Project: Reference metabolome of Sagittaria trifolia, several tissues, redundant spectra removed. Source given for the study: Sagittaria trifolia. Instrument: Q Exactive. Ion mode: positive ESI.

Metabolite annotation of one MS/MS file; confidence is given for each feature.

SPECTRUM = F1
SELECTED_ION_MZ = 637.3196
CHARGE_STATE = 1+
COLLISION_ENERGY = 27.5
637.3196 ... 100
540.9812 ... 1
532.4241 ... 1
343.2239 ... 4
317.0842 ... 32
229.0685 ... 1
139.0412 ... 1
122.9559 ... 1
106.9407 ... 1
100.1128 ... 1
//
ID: The ion is C31H50NaO12+. Likely class: Prenol lipids. Confidence 0.98.
Peak assignments: 637.3196 C31H50NaO12+ precursor; 343.2239 C20H32NaO3+; 317.0842 C11H18NaO9+

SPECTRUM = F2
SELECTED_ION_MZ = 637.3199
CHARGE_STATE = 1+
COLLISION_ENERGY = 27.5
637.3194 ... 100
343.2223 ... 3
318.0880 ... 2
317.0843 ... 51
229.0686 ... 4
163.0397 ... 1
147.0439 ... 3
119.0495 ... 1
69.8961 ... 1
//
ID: The ion is C31H50NaO12+. Likely class: Prenol lipids. Confidence 0.98.
Peak assignments: 637.3194 C31H50NaO12+ precursor; 317.0843 C11H18NaO9+; 229.0686 C8H14NaO6+; 147.0439 C9H7O2+

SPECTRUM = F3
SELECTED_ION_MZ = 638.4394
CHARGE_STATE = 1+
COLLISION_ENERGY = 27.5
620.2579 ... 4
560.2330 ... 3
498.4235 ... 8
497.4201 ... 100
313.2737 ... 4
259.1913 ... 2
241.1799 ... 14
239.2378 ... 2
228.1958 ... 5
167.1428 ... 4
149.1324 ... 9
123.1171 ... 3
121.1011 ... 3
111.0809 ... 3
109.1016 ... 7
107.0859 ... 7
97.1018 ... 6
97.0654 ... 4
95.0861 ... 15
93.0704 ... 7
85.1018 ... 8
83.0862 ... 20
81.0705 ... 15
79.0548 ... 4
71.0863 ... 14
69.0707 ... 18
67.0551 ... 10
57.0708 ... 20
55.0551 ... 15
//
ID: The ion is C32H65NO9P+. Likely class: Glycerophospholipids. Confidence 0.99.
Peak assignments: 497.4201 C30H57O5+; 241.1799 C14H25O3+; 228.1958 C13H26NO2+; 167.1428 C11H19O+; 149.1324 C11H17+; 109.1016 C8H13+; 107.0859 C8H11+; 97.1018 C7H13+; 97.0654 C6H9O+; 95.0861 C7H11+; 93.0704 C7H9+; 85.1018 C6H13+; 83.0862 C6H11+; 81.0705 C6H9+; 79.0548 C6H7+; 71.0863 C5H11+; 69.0707 C5H9+; 67.0551 C5H7+; 57.0708 C4H9+; 55.0551 C4H7+

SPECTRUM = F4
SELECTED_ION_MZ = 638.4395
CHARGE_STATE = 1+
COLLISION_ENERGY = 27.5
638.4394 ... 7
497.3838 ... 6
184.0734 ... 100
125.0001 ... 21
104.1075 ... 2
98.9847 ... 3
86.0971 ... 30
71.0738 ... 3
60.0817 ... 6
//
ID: The ion is C32H65NO9P+. Likely class: Glycerophospholipids. Confidence 0.98.
Peak assignments: 638.4394 C32H65NO9P+ precursor; 497.3838 C29H53O6+; 184.0734 C5H15NO4P+; 125.0001 C2H6O4P+; 86.0971 C5H12N+; 60.0817 C3H10N+

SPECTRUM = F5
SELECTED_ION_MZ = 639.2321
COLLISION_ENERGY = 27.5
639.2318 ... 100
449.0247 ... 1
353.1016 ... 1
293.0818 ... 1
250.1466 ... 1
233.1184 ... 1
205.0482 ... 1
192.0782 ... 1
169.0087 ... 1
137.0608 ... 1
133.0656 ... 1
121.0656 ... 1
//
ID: Unknown.

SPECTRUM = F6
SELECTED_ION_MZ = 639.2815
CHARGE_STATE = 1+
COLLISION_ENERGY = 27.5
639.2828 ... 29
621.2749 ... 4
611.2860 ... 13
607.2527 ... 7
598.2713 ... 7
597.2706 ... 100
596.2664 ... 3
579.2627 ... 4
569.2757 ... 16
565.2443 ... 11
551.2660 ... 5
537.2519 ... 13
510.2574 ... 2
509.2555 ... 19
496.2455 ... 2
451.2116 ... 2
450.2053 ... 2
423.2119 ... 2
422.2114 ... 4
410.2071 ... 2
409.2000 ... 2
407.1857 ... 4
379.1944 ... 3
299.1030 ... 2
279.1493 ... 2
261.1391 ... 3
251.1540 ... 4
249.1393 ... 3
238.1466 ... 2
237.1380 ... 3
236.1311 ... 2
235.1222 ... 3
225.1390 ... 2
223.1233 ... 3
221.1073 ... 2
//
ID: The ion is C36H39N4O7+. Likely class: Tetrapyrroles and derivatives. Confidence 0.94.
Peak assignments: 639.2828 C36H39N4O7+ precursor; 611.2860 C35H39N4O6+ (loss of CO); 597.2706 C34H37N4O6+ (loss of C2H2O); 569.2757 C33H37N4O5+ (loss of C3H2O2); 565.2443 C33H33N4O5+ (loss of C3H6O2); 551.2660 C33H35N4O4+ (loss of C3H4O3); 407.1857 C25H27O5+

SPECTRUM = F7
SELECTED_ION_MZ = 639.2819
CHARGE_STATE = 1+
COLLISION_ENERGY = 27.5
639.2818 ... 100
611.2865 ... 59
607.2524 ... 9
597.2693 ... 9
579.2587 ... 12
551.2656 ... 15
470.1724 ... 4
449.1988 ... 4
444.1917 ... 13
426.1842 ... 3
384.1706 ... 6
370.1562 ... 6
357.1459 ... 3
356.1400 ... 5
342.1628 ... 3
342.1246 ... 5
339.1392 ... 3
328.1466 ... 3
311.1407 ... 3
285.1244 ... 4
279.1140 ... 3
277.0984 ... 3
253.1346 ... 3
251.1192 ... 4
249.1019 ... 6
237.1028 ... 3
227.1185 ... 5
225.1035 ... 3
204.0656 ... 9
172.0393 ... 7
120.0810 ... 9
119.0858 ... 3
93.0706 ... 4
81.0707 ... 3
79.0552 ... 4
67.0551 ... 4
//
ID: Ion C36H39N4O7+, likely [M+H]+ of C36H38N4O7; structure open. Likely class: Tetrapyrroles and derivatives. Confidence 0.94.
Peak assignments: 639.2818 C36H39N4O7+ precursor; 611.2865 C35H39N4O6+ (loss of CO); 551.2656 C33H35N4O4+ (loss of C3H4O3); 470.1724 C27H24N3O5+; 449.1988 C28H25N4O2+; 444.1917 C26H26N3O4+; 384.1706 C24H22N3O2+; 370.1562 C23H20N3O2+; 357.1459 C19H21N2O5+; 356.1400 C22H18N3O2+; 342.1246 C21H16N3O2+; 339.1392 C24H19O2+; 285.1244 C16H17N2O3+; 279.1140 C17H15N2O2+; 277.0984 C17H13N2O2+; 253.1346 C16H17N2O+; 251.1192 C16H15N2O+; 249.1019 C16H13N2O+; 237.1028 C15H13N2O+; 227.1185 C14H15N2O+; 225.1035 C14H13N2O+; 204.0656 C11H10NO3+; 172.0393 C10H6NO2+; 120.0810 C8H10N+; 119.0858 C9H11+; 93.0706 C7H9+; 81.0707 C6H9+; 79.0552 C6H7+; 67.0551 C5H7+

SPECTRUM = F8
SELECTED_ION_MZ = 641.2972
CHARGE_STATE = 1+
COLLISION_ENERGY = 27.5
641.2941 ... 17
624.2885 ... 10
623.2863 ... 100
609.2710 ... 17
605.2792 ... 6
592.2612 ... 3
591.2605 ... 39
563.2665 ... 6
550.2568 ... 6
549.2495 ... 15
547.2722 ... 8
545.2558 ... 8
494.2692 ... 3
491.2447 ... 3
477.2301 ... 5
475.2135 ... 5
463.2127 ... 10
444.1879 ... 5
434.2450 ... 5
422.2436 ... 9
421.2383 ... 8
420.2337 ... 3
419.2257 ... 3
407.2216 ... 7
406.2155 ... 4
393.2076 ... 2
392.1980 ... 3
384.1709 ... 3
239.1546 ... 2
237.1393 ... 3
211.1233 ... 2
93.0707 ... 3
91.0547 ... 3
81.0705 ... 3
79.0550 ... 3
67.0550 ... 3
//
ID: Ion C36H41N4O7+, likely [M+H]+ of C36H40N4O7; structure open. Likely class: Tetrapyrroles and derivatives. Confidence 0.96.
Peak assignments: 641.2941 C36H41N4O7+ precursor; 623.2863 C36H39N4O6+ (loss of H2O); 609.2710 C35H37N4O6+ (loss of CH4O); 591.2605 C35H35N4O5+ (loss of CH6O2); 563.2665 C34H35N4O4+ (loss of C2H6O3); 550.2568 C30H36N3O7+ (loss of C6H5N); 549.2495 C33H33N4O4+ (loss of C3H8O3); 547.2722 C34H35N4O3+ (loss of C2H6O4); 477.2301 C30H29N4O2+; 434.2450 C26H32N3O3+; 422.2436 C25H32N3O3+; 407.2216 C26H31O4+
